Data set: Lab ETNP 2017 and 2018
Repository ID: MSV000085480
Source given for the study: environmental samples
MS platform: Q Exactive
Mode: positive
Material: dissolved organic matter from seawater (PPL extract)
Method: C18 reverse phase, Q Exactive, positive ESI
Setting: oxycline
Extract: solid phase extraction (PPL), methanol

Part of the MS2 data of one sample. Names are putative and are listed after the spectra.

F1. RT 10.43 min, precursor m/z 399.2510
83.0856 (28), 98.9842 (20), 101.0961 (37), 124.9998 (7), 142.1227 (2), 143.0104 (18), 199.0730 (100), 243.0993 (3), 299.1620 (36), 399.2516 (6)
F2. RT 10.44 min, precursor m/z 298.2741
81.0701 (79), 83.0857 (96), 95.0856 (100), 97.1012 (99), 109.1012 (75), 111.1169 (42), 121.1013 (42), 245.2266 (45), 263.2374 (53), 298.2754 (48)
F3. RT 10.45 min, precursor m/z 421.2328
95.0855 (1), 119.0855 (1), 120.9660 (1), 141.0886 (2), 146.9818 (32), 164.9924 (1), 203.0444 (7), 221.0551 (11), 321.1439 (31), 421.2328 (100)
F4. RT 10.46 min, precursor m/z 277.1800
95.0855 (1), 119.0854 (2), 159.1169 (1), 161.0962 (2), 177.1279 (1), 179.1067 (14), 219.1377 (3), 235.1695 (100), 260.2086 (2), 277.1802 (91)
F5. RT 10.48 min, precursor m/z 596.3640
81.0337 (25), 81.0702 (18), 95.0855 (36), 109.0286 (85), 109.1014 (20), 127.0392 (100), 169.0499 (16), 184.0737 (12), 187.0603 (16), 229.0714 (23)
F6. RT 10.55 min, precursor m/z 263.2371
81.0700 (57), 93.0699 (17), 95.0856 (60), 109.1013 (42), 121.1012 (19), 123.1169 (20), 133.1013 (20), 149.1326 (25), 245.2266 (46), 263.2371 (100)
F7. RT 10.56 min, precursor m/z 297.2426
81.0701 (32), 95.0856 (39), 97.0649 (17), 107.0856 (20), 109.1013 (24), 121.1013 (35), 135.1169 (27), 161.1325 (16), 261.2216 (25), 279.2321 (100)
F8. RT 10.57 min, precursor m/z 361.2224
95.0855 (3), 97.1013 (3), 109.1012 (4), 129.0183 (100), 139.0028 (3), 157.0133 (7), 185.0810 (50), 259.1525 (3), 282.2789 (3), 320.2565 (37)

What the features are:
F1 (399.2510): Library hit: Tri(butoxyethyl)phosphate; C18H39O7P; [M+H]+; CCCCOCCOP(=O)(OCCOCCCC)OCCOCCCC.
Peaks:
  83.0856 = C6H11+
  98.9842 = H4O4P+
  101.0961 = C6H13O+
  124.9998 = C2H6O4P+
  143.0104 = C2H8O5P+
  199.0730 = C6H16O5P+
  243.0993 = C8H20O6P+
  299.1620 = C12H28O6P+
  399.2516 = C18H40O7P+ (precursor)
F2 (298.2741): Ion formula C18H36NO2+; adduct and structure open. Likely class: Fatty Acyls. (p = 1.00).
Peaks:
  81.0701 = C6H9+
  83.0857 = C6H11+
  95.0856 = C7H11+
  97.1012 = C7H13+
  109.1012 = C8H13+
  111.1169 = C8H15+
  121.1013 = C9H13+
  245.2266 = C18H29+ (loss of 2 H2O + NH3)
  263.2374 = C18H31O+ (loss of H2O + NH3)
  298.2754 = C18H36NO2+ (precursor)
F3 (421.2328): Ion C18H39NaO7P+, likely [M+Na]+ of C18H39O7P; structure open. Likely class: Organic phosphoric acids and derivatives. (p = 1.00).
Peaks:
  141.0886 = C6H14NaO2+
  146.9818 = C2H5NaO4P+
  203.0444 = C6H13NaO4P+
  221.0551 = C6H15NaO5P+
  321.1439 = C12H27NaO6P+
  421.2328 = C18H39NaO7P+ (precursor)
Structure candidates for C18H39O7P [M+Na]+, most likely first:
  Tri(butoxyethyl)phosphate, CCCCOCCOP(=O)(OCCOCCCC)OCCOCCCC 17%
  none of these 83%
F4 (277.1800): Ion formula C17H25O3+; adduct and structure open.
Peaks:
  179.1067 = C11H15O2+ (loss of C6H10O)
  235.1695 = C15H23O2+ (loss of C2H2O)
  277.1802 = C17H25O3+ (precursor)
F5 (596.3640): Ion C28H54NO12+, likely [M+NH4]+ of C28H50O12; structure open. Likely class: Saccharolipids. (p = 0.96).
Peaks:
  81.0337 = C5H5O+
  81.0702 = C6H9+
  95.0855 = C7H11+
  109.0286 = C6H5O2+
  109.1014 = C8H13+
  127.0392 = C6H7O3+
  169.0499 = C8H9O4+
  184.0737 = C9H12O4+•
  187.0603 = C8H11O5+
  229.0714 = C10H13O6+
Structure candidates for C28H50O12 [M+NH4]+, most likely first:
  Ustilipid F3, CCCCCCCCCCCCCC(=O)OC1C(OC(C)=O)C(CO)OC(OCC(O)C(O)CO)C1OC(C)=O 7%
  CCCCCCCCCCCCCC(=O)OC1C(O)C(COC(C)=O)OC(OCC(O)C(O)CO)C1OC(C)=O (in silico) 3%
  none of these 90%
F6 (263.2371): Ion formula C18H31O+; adduct and structure open. Likely class: Fatty Acyls. (p = 1.00).
Peaks:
  81.0700 = C6H9+
  93.0699 = C7H9+
  95.0856 = C7H11+
  109.1013 = C8H13+
  121.1012 = C9H13+
  123.1169 = C9H15+
  133.1013 = C10H13+
  149.1326 = C11H17+
  245.2266 = C18H29+ (loss of H2O)
  263.2371 = C18H31O+ (precursor)
F7 (297.2426): Ion formula C18H33O3+; adduct and structure open. (p = 1.00).
Peaks:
  81.0701 = C6H9+
  95.0856 = C7H11+
  97.0649 = C6H9O+
  107.0856 = C8H11+
  109.1013 = C8H13+
  121.1013 = C9H13+
  135.1169 = C10H15+
  161.1325 = C12H17+
  261.2216 = C18H29O+ (loss of 2 H2O)
  279.2321 = C18H31O2+ (loss of H2O)
F8 (361.2224): Tributyl citrate, CCCCOC(=O)CC(O)(CC(=O)OCCCC)C(=O)OCCCC or a close isomer (C18H32O7, [M+H]+). Likely class: Carboxylic acids and derivatives. (p = 0.91).
Peaks:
  129.0183 = C5H5O4+
  157.0133 = C6H5O5+
  185.0810 = C9H13O4+
Structure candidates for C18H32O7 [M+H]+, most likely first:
  Tributyl citrate, CCCCOC(=O)CC(O)(CC(=O)OCCCC)C(=O)OCCCC 47%
  dibutyl 2-(1-butylperoxyethenyl)-2-hydroxybutanedioate, C=C(OOCCCC)C(O)(CC(=O)OCCCC)C(=O)OCCCC 11%
  CCCCOC(=O)CC(O)(CC(=O)OCC(C)C)C(=O)OCC(C)C 7%
  tris(2-methylpropyl) 2-hydroxypropane-1,2,3-tricarboxylate, CC(C)COC(=O)CC(O)(CC(=O)OCC(C)C)C(=O)OCC(C)C 6%
  none of these 29%
